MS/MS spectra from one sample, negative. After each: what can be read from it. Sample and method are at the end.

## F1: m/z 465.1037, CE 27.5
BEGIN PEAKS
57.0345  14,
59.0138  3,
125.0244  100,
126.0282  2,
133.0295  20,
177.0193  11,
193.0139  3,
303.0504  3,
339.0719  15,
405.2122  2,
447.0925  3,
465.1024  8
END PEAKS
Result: Ion C21H21O12-, likely [M-H]- of C21H22O12; structure open. Confidence 0.97.
Assigned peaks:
m/z 57.0345 C3H5O-
m/z 125.0244 C6H5O3-
m/z 133.0295 C8H5O2-
m/z 177.0193 C9H5O4-
m/z 339.0719 C15H15O9-
m/z 465.1024 C21H21O12- precursor

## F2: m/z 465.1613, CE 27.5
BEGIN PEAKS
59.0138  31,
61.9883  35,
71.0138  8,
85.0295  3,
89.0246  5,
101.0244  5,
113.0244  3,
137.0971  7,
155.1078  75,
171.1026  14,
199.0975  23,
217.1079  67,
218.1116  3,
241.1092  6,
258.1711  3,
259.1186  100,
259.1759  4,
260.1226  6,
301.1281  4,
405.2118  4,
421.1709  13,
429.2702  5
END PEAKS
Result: Composition C19H29O13-; not identified further. Confidence 0.99.
Assigned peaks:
m/z 59.0138 C2H3O2-
m/z 71.0138 C3H3O2-
m/z 89.0246 C3H5O3-
m/z 101.0244 C4H5O3-
m/z 137.0971 C9H13O-
m/z 155.1078 C9H15O2-
m/z 171.1026 C9H15O3-
m/z 199.0975 C10H15O4-
m/z 217.1079 C10H17O5-
m/z 241.1092 C12H17O5-
m/z 259.1186 C12H19O6-
m/z 421.1709 C18H29O11-

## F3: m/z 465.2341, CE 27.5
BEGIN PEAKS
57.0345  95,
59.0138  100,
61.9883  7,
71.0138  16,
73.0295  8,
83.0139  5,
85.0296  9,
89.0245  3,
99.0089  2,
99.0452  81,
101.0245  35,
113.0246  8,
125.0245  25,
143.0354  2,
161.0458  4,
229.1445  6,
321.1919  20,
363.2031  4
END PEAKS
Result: Ion C21H37O11-, likely [M-H]- of C21H38O11; structure open. Likely class: Saccharolipids. Confidence 0.99.
Assigned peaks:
m/z 57.0345 C3H5O-
m/z 59.0138 C2H3O2-
m/z 71.0138 C3H3O2-
m/z 73.0295 C3H5O2-
m/z 83.0139 C4H3O2-
m/z 85.0296 C4H5O2-
m/z 99.0452 C5H7O2-
m/z 101.0245 C4H5O3-
m/z 113.0246 C5H5O3-
m/z 125.0245 C6H5O3-
m/z 229.1445 C12H21O4-
m/z 321.1919 C15H29O7-
m/z 363.2031 C17H31O8-

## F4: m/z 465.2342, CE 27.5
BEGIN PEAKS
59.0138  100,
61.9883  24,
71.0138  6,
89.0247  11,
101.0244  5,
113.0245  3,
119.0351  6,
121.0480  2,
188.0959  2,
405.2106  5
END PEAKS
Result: Composition C21H37O11-; not identified further. Confidence 0.99.
Assigned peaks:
m/z 59.0138 C2H3O2-
m/z 71.0138 C3H3O2-
m/z 89.0247 C3H5O3-
m/z 101.0244 C4H5O3-
m/z 119.0351 C4H7O4-

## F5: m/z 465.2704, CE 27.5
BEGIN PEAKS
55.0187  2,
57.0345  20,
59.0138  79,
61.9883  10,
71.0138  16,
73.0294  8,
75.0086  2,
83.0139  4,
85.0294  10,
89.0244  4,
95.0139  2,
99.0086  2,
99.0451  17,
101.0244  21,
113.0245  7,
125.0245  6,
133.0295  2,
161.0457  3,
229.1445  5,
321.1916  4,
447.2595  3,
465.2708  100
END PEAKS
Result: Composition C22H41O10-; not identified further. Confidence 0.99.
Assigned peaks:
m/z 57.0345 C3H5O-
m/z 59.0138 C2H3O2-
m/z 71.0138 C3H3O2-
m/z 73.0294 C3H5O2-
m/z 83.0139 C4H3O2-
m/z 85.0294 C4H5O2-
m/z 89.0244 C3H5O3-
m/z 99.0451 C5H7O2-
m/z 101.0244 C4H5O3-
m/z 113.0245 C5H5O3-
m/z 125.0245 C6H5O3-
m/z 161.0457 C6H9O5-
m/z 229.1445 C12H21O4-
m/z 321.1916 C15H29O7-
m/z 447.2595 C22H39O9-
m/z 465.2708 C22H41O10- precursor

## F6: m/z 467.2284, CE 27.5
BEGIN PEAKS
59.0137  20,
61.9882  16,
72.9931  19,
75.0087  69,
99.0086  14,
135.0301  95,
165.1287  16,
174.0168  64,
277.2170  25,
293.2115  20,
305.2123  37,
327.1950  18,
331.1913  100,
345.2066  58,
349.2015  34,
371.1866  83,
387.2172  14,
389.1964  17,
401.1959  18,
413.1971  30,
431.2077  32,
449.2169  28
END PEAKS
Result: Composition C24H35O9-; not identified further. Confidence 0.93.
Assigned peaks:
m/z 59.0137 C2H3O2-
m/z 72.9931 C2HO3-
m/z 75.0087 C2H3O3-
m/z 99.0086 C4H3O3-
m/z 135.0301 C4H7O5-
m/z 165.1287 C11H17O-
m/z 174.0168 C6H6O6-•
m/z 277.2170 C18H29O2-
m/z 305.2123 C19H29O3-
m/z 331.1913 C20H27O4-
m/z 345.2066 C21H29O4-
m/z 349.2015 C20H29O5-
m/z 371.1866 C22H27O5-
m/z 387.2172 C23H31O5-
m/z 389.1964 C22H29O6-
m/z 413.1971 C24H29O6-
m/z 431.2077 C24H31O7-

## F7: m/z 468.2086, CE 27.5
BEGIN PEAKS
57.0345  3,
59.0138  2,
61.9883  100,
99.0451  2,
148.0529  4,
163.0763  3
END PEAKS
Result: Level 4: C19H34NO12-.

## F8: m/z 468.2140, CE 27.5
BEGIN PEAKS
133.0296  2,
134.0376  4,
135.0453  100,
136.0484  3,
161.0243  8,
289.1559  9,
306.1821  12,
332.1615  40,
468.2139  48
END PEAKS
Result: Composition C25H30N3O6-; not identified further. Confidence 0.99.
Assigned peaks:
m/z 135.0453 C8H7O2-
m/z 161.0243 C9H5O3-
m/z 289.1559 C16H21N2O3-
m/z 306.1821 C16H24N3O3-
m/z 332.1615 C17H22N3O4-
m/z 468.2139 C25H30N3O6- precursor

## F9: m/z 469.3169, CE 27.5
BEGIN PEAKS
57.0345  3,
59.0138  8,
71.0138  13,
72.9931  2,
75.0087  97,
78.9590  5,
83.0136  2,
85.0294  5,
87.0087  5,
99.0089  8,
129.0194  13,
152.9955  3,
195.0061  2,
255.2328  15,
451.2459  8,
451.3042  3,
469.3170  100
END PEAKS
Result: Ion C26H45O7-, likely [M-H]- of C26H46O7; structure open. Likely class: Prenol lipids. Confidence 0.94.
Structure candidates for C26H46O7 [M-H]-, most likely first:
CC1=CCCC(C)(C)C1CCC(C)CCCC(C)CCOC1OC(C(=O)O)C(O)C(O)C1O (in silico), p=0.04
CC(=CCC(O)C(O)C(O)C(O)C(O)C(=O)O)CCC1(C)C(C)CCC2(C)C(C)CCCC12 (in silico), p=0.03
CCC(C)CCC1C(C)CCC2C(C)(COC3OC(C(=O)O)C(O)C(O)C3O)CCCC12C (in silico), p=0.03
something else, p=0.90
Assigned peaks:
m/z 59.0138 C2H3O2-
m/z 71.0138 C3H3O2-
m/z 75.0087 C2H3O3-
m/z 85.0294 C4H5O2-
m/z 87.0087 C3H3O3-
m/z 99.0089 C4H3O3-
m/z 129.0194 C5H5O4-
m/z 255.2328 C16H31O2-
m/z 469.3170 C26H45O7- precursor

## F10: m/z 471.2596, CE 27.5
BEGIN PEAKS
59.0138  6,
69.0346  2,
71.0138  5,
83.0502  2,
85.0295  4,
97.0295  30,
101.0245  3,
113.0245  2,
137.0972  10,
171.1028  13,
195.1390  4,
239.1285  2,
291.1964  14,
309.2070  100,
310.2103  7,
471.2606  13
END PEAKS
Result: Ion C24H39O9-, likely [M-H]- of C24H40O9; structure open. Confidence 0.94.
Assigned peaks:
m/z 59.0138 C2H3O2-
m/z 71.0138 C3H3O2-
m/z 97.0295 C5H5O2-
m/z 137.0972 C9H13O-
m/z 171.1028 C9H15O3-
m/z 195.1390 C12H19O2-
m/z 291.1964 C18H27O3-
m/z 309.2070 C18H29O4-
m/z 471.2606 C24H39O9- precursor

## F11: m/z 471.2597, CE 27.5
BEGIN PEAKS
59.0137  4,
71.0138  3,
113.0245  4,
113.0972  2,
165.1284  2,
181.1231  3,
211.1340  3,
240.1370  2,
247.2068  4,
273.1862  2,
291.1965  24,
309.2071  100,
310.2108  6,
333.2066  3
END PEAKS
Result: Ion C24H39O9-, likely [M-H]- of C24H40O9; structure open. Confidence 0.84.
Assigned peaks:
m/z 59.0137 C2H3O2-
m/z 291.1965 C18H27O3-
m/z 309.2071 C18H29O4-

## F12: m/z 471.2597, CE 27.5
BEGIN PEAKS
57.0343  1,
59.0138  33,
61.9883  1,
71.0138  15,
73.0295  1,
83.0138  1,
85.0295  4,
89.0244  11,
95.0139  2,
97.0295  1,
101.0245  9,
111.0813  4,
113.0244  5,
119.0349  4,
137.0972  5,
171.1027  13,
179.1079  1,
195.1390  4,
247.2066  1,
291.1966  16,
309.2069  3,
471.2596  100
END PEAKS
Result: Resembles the [M-H]- spectrum of 12:4+3O fatty acyl hexoside (O=C(O)CC1CCC(=O)C1CC=CCCOC1OC(CO)C(O)C(O)C1O, m/z 387.1661); the precursor differs by +C6H12. Likely C24H40O9, observed as [M-H]-. The link is tentative.
Assigned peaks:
m/z 57.0343 C3H5O-
m/z 59.0138 C2H3O2-
m/z 71.0138 C3H3O2-
m/z 73.0295 C3H5O2-
m/z 83.0138 C4H3O2-
m/z 85.0295 C4H5O2-
m/z 89.0244 C3H5O3-
m/z 95.0139 C5H3O2-
m/z 101.0245 C4H5O3-
m/z 113.0244 C5H5O3-
m/z 119.0349 C4H7O4-
m/z 179.1079 C11H15O2-
m/z 247.2066 C17H27O-
m/z 291.1966 C18H27O3-
m/z 471.2596 C24H39O9- precursor

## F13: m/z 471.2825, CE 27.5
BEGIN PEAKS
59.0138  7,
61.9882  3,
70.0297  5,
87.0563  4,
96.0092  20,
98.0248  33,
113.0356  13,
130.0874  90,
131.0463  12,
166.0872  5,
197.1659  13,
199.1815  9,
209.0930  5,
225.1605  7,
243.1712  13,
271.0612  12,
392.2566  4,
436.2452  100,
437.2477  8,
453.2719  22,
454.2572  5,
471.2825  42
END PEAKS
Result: Ion C22H39N4O7-, likely [M-H]- of C22H40N4O7; structure open. Confidence 0.96.
Assigned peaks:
m/z 59.0138 C2H3O2-
m/z 70.0297 C3H4NO-
m/z 87.0563 C3H7N2O-
m/z 96.0092 C4H2NO2-
m/z 98.0248 C4H4NO2-
m/z 113.0356 C4H5N2O2-
m/z 130.0874 C6H12NO2-
m/z 131.0463 C4H7N2O3-
m/z 166.0872 C9H12NO2-
m/z 197.1659 C11H21N2O-
m/z 199.1815 C11H23N2O-
m/z 209.0930 C10H13N2O3-
m/z 225.1605 C12H21N2O2-
m/z 243.1712 C12H23N2O3-
m/z 392.2566 C21H34N3O4-
m/z 436.2452 C22H34N3O6-
m/z 453.2719 C22H37N4O6-
m/z 454.2572 C22H36N3O7-
m/z 471.2825 C22H39N4O7- precursor

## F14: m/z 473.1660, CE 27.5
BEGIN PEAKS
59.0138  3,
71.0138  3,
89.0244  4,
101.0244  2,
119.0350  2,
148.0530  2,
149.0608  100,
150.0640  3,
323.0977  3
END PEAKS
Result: Ion C21H29O12-, likely [M-H]- of C21H30O12; structure open. Likely class: Organooxygen compounds. Confidence 0.99.
Structure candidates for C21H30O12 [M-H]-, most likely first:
C=CCc1ccc(OC2OC(COC3OC(CO)C(O)C(O)C3O)C(O)C(O)C2O)c(O)c1, p=0.08
4-Allyl-o-phenylenebis(beta-D-glucopyranoside), C=CCc1ccc(OC2OC(CO)C(O)C(O)C2O)c(OC2OC(CO)C(O)C(O)C2O)c1, p=0.05
C=CCc1ccc(O)c(OC2OC(COC3OC(CO)C(O)C(O)C3O)C(O)C(O)C2O)c1 (in silico), p=0.04
something else, p=0.83
Assigned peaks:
m/z 149.0608 C9H9O2-

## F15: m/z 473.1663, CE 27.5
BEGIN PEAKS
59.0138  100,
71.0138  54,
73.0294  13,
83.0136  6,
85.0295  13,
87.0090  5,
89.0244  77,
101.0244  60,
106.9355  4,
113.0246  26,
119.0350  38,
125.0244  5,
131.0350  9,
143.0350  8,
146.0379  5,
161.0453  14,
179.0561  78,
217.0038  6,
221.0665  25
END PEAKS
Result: Ion C21H29O12-, likely [M-H]- of C21H30O12; structure open. Confidence 0.74.
Assigned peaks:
m/z 59.0138 C2H3O2-
m/z 71.0138 C3H3O2-
m/z 73.0294 C3H5O2-
m/z 83.0136 C4H3O2-
m/z 85.0295 C4H5O2-
m/z 87.0090 C3H3O3-
m/z 89.0244 C3H5O3-
m/z 101.0244 C4H5O3-
m/z 113.0246 C5H5O3-
m/z 119.0350 C4H7O4-
m/z 125.0244 C6H5O3-
m/z 131.0350 C5H7O4-
m/z 143.0350 C6H7O4-
m/z 161.0453 C6H9O5-
m/z 179.0561 C6H11O6-
m/z 221.0665 C8H13O7-

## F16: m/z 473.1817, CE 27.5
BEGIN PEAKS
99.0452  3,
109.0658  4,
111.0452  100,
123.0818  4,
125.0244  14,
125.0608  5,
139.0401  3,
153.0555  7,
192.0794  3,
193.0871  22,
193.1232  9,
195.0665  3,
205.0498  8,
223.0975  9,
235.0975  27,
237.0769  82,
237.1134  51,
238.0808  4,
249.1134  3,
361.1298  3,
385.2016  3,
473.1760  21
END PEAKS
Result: Composition C25H29O9-; not identified further. Confidence 0.98.
Assigned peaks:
m/z 111.0452 C6H7O2-
m/z 123.0818 C8H11O-
m/z 125.0244 C6H5O3-
m/z 125.0608 C7H9O2-
m/z 153.0555 C8H9O3-
m/z 193.0871 C11H13O3-
m/z 193.1232 C12H17O2-
m/z 223.0975 C12H15O4-
m/z 235.0975 C13H15O4-
m/z 237.0769 C12H13O5-
m/z 237.1134 C13H17O4-

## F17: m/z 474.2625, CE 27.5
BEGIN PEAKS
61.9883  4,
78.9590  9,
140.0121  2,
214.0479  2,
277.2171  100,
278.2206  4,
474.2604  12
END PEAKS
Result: LPE 18:3, C23H42NO7P, [M-H]-; lysophosphatidylethanolamine by its class-specific fragments.
Assigned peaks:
m/z 78.9590 O3P-
m/z 277.2171 C18H29O2-
m/z 474.2604 C23H41NO7P- precursor

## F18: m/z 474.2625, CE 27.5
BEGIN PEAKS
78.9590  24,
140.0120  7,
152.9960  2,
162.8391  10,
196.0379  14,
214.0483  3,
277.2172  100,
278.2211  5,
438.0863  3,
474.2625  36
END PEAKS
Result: [M-H]- of LPE 18:3, C23H42NO7P (rule-based lipid annotation).
Assigned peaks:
m/z 78.9590 O3P-
m/z 140.0120 C2H7NO4P-
m/z 196.0379 C5H11NO5P-
m/z 277.2172 C18H29O2-
m/z 474.2625 C23H41NO7P- precursor

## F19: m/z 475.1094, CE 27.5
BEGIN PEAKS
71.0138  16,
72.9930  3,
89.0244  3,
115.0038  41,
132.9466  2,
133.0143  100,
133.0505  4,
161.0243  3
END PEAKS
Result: Ion formula probably C19H23O14-. Confidence 0.66.
Assigned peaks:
m/z 71.0138 C3H3O2-
m/z 115.0038 C4H3O4-
m/z 133.0143 C4H5O5-

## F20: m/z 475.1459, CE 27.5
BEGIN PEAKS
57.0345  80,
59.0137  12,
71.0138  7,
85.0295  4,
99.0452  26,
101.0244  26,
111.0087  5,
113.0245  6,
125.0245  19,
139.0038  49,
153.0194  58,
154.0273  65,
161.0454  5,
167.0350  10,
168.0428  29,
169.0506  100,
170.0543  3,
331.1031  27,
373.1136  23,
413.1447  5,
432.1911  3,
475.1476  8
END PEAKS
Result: Composition C20H27O13-; not identified further. Confidence 1.00.
Assigned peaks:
m/z 57.0345 C3H5O-
m/z 59.0137 C2H3O2-
m/z 71.0138 C3H3O2-
m/z 85.0295 C4H5O2-
m/z 99.0452 C5H7O2-
m/z 101.0244 C4H5O3-
m/z 111.0087 C5H3O3-
m/z 113.0245 C5H5O3-
m/z 125.0245 C6H5O3-
m/z 153.0194 C7H5O4-
m/z 154.0273 C7H6O4-•
m/z 161.0454 C6H9O5-
m/z 167.0350 C8H7O4-
m/z 168.0428 C8H8O4-•
m/z 169.0506 C8H9O4-
m/z 331.1031 C14H19O9-
m/z 373.1136 C16H21O10-
m/z 413.1447 C19H25O10-
m/z 475.1476 C20H27O13- precursor

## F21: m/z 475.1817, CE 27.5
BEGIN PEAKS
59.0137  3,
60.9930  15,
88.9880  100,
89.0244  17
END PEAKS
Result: Formula only (level 4): ion C21H31O12-; adduct uncertain.
Assigned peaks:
m/z 60.9930 CHO3-
m/z 88.9880 C2HO4-
m/z 89.0244 C3H5O3-

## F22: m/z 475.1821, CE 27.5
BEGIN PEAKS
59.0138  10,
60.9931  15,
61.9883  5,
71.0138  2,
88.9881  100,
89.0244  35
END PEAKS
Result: The ion is best explained as C21H31O12-.
Assigned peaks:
m/z 59.0138 C2H3O2-
m/z 60.9931 CHO3-
m/z 88.9881 C2HO4-
m/z 89.0244 C3H5O3-

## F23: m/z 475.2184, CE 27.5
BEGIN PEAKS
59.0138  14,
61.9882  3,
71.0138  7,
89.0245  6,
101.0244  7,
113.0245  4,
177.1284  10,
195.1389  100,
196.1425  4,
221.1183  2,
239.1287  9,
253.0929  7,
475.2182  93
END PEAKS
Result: Composition C22H35O11-; not identified further. Confidence 0.98.
Assigned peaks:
m/z 59.0138 C2H3O2-
m/z 71.0138 C3H3O2-
m/z 89.0245 C3H5O3-
m/z 101.0244 C4H5O3-
m/z 177.1284 C12H17O-
m/z 195.1389 C12H19O2-
m/z 239.1287 C13H19O4-
m/z 253.0929 C9H17O8-
m/z 475.2182 C22H35O11- precursor

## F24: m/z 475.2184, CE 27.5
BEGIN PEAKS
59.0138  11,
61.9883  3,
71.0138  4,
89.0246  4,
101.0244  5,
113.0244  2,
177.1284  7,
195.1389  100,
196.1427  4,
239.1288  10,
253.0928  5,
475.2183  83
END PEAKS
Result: Ion C22H35O11-, likely [M-H]- of C22H36O11; structure open. Confidence 0.93.
Assigned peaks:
m/z 59.0138 C2H3O2-
m/z 71.0138 C3H3O2-
m/z 101.0244 C4H5O3-
m/z 177.1284 C12H17O-
m/z 195.1389 C12H19O2-
m/z 239.1288 C13H19O4-
m/z 253.0928 C9H17O8-
m/z 475.2183 C22H35O11- precursor

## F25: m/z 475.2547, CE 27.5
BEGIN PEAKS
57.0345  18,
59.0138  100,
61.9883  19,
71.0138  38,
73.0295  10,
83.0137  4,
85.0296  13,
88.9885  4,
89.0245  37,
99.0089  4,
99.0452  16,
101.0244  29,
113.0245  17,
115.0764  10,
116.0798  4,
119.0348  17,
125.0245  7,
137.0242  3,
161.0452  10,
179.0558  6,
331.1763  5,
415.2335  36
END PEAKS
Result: Level 3: related to the [M+CH3COO]- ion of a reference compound, CC(O)C=CC1C(C)C(OC2OC(CO)C(O)C(O)C2O)C(O)CC1(C)C, with +C2H2 (+26.0157 Da). Ion C23H39O10-, neutral C21H36O8. The formula is firmer than the structure.
Assigned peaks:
m/z 59.0138 C2H3O2-
m/z 71.0138 C3H3O2-
m/z 73.0295 C3H5O2-
m/z 83.0137 C4H3O2-
m/z 85.0296 C4H5O2-
m/z 89.0245 C3H5O3-
m/z 99.0089 C4H3O3-
m/z 99.0452 C5H7O2-
m/z 101.0244 C4H5O3-
m/z 113.0245 C5H5O3-
m/z 125.0245 C6H5O3-
m/z 161.0452 C6H9O5-
m/z 415.2335 C21H35O8-

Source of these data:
Organism listed for the study: Pinellia ternata
MS platform: Q Exactive
Project: Reference metabolome of Pinellia ternata, several tissues, redundant spectra removed
